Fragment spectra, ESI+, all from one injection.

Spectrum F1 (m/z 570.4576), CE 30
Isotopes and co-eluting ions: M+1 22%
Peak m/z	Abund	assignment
89.0595	100.0	C4H9O2+
133.0860	62.1	C6H13O3+
169.8108	15.1
177.1109	15.0	C8H17O4+
Assignment: C29H64NO9+; most likely C29H60O9 as [M+NH4]+. No structure assigned. Class: Organooxygen compounds. It comes off at 16.6 min.
Chance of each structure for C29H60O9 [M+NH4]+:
  CCCCCCCCCCCC(C)OCCOCCOCCOCCOCCOCCOCCOCCO (0.26)
  CCCCCCCCCCCCCOCCOCCOCCOCCOCCOCCOCCOCCO (0.14)
  CCCCCCCCCCC(CC)OCCOCCOCCOCCOCCOCCOCCOCCO (in silico) (0.04)
  CCCCCCC(CCCCCC)OCCOCCOCCOCCOCCOCCOCCOCCO (in silico) (0.03)
  none of these (0.53)

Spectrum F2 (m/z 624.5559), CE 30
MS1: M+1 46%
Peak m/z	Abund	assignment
339.2885	100.0	C21H39O3+
325.2722	82.7	C20H37O3+
589.5197	61.4	C38H69O4+ (H2O + NH3 lost)
83.0856	16.2	C6H11+
95.0858	14.1	C7H11+
69.0695	13.8	C5H9+
97.1011	12.7	C7H13+
81.0703	11.9	C6H9+
109.1005	11.5	C8H13+
149.1325	11.5	C11H17+
135.1171	11.2	C10H15+
445.2118	9.1
Assignment: Level 3: DG 17:1_18:1 | C38H70O5 | [M+NH4]+. It comes off at 16.6 min.

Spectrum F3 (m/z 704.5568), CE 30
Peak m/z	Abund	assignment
313.2732	100.0	C19H37O3+
392.2908	21.9	C20H43NO4P+
95.0857	6.1	C7H11+
294.3166	6.0
123.1169	6.0	C9H15+
83.0857	4.9
291.6780	4.8
307.2989	4.1
427.3906	4.0
Assignment: [M+H]+ of PE O-34:1, C39H78NO7P; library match, given at the level the spectrum supports. It comes off at 16.6 min.

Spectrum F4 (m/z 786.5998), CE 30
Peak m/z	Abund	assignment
184.0731	100.0	C5H15NO4P+
645.5823	6.0	C42H77O4+ (C2H8NO4P lost)
86.0962	4.1	C5H12N+
184.0522	4.0
328.0383	2.7
291.1585	2.6
Assignment: Composition C44H85NO8P+; not identified further. It comes off at 16.6 min.

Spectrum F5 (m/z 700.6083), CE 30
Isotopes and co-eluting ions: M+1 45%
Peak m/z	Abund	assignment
113.0595	100.0	C6H9O2+
173.0806	43.7	C8H13O4+
83.0490	19.4	C5H7O+
85.0647	13.1	C5H9O+
95.0489	11.7	C6H7O+
97.1010	9.0	C7H13+
111.1166	6.6	C8H15+
125.1323	5.2	C9H17+
83.0852	4.5	C6H11+
85.1013	2.7
112.0758	2.1
Assignment: Composition C41H82NO7+; not identified further. It comes off at 16.6 min.

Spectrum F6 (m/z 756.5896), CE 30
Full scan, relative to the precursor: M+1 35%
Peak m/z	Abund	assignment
339.2894	100.0	C21H39O3+
418.3082	21.5	C22H45NO4P+
340.2944	9.7
95.0856	9.0	C7H11+
320.3310	8.1	C22H42N+
81.0701	8.0	C6H9+
109.1014	8.0	C8H13+
121.1013	7.2	C9H13+
367.3195	5.9	C23H43O3+
135.1167	5.3	C10H15+
97.1014	4.9	C7H13+
125.0962	3.6
Assignment: Lipid PE O-38:3 (C43H82NO7P, [M+H]+); chains and positions are not fixed. It comes off at 16.6 min.

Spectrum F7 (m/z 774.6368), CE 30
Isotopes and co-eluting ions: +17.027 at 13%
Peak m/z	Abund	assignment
184.0732	100.0	C5H15NO4P+
86.0962	2.5
Assignment: C44H89NO7P+; most likely C44H88NO7P as [M+H]+. No structure assigned. Class: Glycerophospholipids. It comes off at 16.6 min.

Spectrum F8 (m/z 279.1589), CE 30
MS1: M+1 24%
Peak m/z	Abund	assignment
149.0232	100.0	C8H5O3+ (C8H18O lost)
68.8979	4.2
77.8813	4.1
241.1385	3.8
Assignment: Composition C16H23O4+; not identified further. It comes off at 16.6 min.
Chance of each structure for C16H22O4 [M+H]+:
  Dibutyl phthalate, CCCCOC(=O)c1ccccc1C(=O)OCCCC (0.26)
  Diisobutyl phthalate, CC(C)COC(=O)c1ccccc1C(=O)OCC(C)C (0.06)
  Octyl hydrogen phthalate, CCCCCCCCOC(=O)c1ccccc1C(=O)O (0.06)
  none of these (0.62)

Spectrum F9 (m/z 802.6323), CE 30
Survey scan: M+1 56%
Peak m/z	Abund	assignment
184.0732	100.0	C5H15NO4P+
185.0766	8.1
86.0966	2.5
124.9999	2.2
Assignment: Lipid: PC 37:1 (C45H88NO8P, [M+H]+). It comes off at 16.6 min.

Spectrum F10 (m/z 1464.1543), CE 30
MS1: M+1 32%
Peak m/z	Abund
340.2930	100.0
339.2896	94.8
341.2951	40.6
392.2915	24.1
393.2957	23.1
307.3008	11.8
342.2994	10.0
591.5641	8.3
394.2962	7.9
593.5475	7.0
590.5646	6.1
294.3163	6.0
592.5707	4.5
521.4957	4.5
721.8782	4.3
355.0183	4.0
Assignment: Unassigned. It comes off at 16.6 min.

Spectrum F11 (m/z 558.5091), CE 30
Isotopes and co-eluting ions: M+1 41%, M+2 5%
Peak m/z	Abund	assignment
113.0595	100.0	C6H9O2+
173.0806	40.8	C8H13O4+
83.0490	18.2	C5H7O+
85.0646	11.5	C5H9O+
112.0752	5.7
95.0490	3.8
Assignment: Composition C33H68NO5+; not identified further. It comes off at 16.6 min.

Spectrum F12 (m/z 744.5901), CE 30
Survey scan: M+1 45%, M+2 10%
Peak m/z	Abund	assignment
603.5721	100.0
85.1013	24.9	C6H13+
97.1012	22.6	C7H13+
83.0856	20.9	C6H11+
307.2992	18.2	C21H39O+
95.0851	15.3	C7H11+
109.1009	14.5	C8H13+
604.5846	10.2
81.0699	9.7	C6H9+
406.3087	9.4	C28H40NO+
268.2856	6.6
112.1341	6.5
Assignment: Tentative composition C42H83NO7P+. It comes off at 16.6 min.

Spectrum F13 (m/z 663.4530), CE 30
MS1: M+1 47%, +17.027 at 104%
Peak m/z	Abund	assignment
495.2657	100.0	C30H40O4P+ (C12H24 lost)
551.3283	64.3	C34H48O4P+ (C8H16 lost)
607.3913	26.0	C38H56O4P+ (C4H8 lost)
439.2025	24.5	C26H32O4P+
496.2685	7.3
663.4624	6.9
383.1407	5.2	C22H24O4P+
552.3284	4.3
Assignment: Putatively Tris(2,4-di-tert-butylphenyl)phosphate (C42H63O4P, [M+H]+): CC(C)(C)c1ccc(OP(=O)(Oc2ccc(C(C)(C)C)cc2C(C)(C)C)Oc2ccc(C(C)(C)C)cc2C(C)(C)C)c(C(C)(C)C)c1. It comes off at 16.6 min.

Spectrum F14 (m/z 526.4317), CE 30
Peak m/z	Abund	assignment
97.1009	100.0	C7H13+
111.1168	77.8	C8H15+
83.0855	72.4	C6H11+
85.1010	51.5	C6H13+
71.0854	49.0	C5H11+
125.1319	44.5	C9H17+
89.0596	41.9
133.0857	40.9
69.0700	39.9	C5H9+
57.0699	35.0	C4H9+
98.1046	26.3
112.1203	20.4
177.1120	14.3
126.1356	13.1
327.2020	12.9
72.0888	10.2
99.1163	8.7	C7H15+
84.0886	8.0
Assignment: C27H60NO8+; most likely C27H56O8 as [M+NH4]+. No structure assigned. It comes off at 16.6 min.
Chance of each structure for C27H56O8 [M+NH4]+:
  CCCCCCCCCCCCCOCCOCCOCCOCCOCCOCCOCCO (0.18)
  CC(C)CCCCCCCCCCOCCOCCOCCOCCOCCOCCOCCO (0.14)
  none of these (0.68)

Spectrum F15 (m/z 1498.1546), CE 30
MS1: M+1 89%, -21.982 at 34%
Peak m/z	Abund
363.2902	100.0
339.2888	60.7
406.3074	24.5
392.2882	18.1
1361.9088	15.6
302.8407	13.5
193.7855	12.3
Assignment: No annotation. It comes off at 16.6 min.

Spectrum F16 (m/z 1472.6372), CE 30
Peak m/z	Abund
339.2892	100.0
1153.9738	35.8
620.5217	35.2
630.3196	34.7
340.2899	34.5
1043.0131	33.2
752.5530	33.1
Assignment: Unassigned. It comes off at 16.6 min.

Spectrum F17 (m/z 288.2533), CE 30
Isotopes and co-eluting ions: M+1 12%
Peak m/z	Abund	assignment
106.0860	100.0	C4H12NO2+ (C12H22O lost)
88.0755	54.3	C4H10NO+
227.2006	29.6	C14H27O2+ (C2H7NO lost)
288.2536	19.5	C16H34NO3+ precursor
Assignment: [M+H]+ of C16H33NO3: Lauryl diethanolamide, CCCCCCCCCCCC(=O)N(CCO)CCO, or an isomer much like it. It comes off at 16.6 min.
Chance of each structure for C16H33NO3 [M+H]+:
  Lauryl diethanolamide, CCCCCCCCCCCC(=O)N(CCO)CCO (0.16)
  none of these (0.84)

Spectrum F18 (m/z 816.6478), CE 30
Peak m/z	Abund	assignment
184.0732	100.0	C5H15NO4P+
86.0965	2.5
124.9994	2.1
Assignment: phosphatidylcholine; PC 38:1; C46H90NO8P; [M+H]+. It comes off at 16.7 min.

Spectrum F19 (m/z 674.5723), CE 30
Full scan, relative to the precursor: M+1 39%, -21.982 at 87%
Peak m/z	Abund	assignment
355.3206	100.0	C22H43O3+
353.3034	71.1
201.1643	33.1	C15H21+
95.0855	30.5	C7H11+
81.0701	29.4	C6H9+
109.1012	25.1	C8H13+
91.0541	22.0	C7H7+
203.1791	21.4	C15H23+
267.2121	20.9
133.1017	19.8	C10H13+
131.0850	19.6	C10H11+
121.1006	18.7	C9H13+
119.0848	15.7	C9H11+
269.2260	15.1	C20H29+
105.0704	14.8	C8H9+
117.0703	14.2	C9H9+
145.1014	14.0	C11H13+
167.9131	13.8
Assignment: Tentative composition C42H76NO5+. It comes off at 16.7 min.

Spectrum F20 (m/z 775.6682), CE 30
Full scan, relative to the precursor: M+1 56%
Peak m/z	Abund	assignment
184.0731	100.0	C5H15NO4P+
605.5502	10.9
185.0767	3.5
86.0962	3.0
Assignment: Level 3: SM 39:0;O2 | C44H91N2O6P | [M+H]+. It comes off at 16.7 min.

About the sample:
Organism: Caenorhabditis elegans
Mass spectrometer: Thermo Orbitrap ID-X Tribrid
Method: positive mode lipidomics, C18
Medium: NGM plates with OP50, 51 mM NaCl
Genotype: wild type
Time: day 1 adult
Material: whole worms (day 1 adults)
Run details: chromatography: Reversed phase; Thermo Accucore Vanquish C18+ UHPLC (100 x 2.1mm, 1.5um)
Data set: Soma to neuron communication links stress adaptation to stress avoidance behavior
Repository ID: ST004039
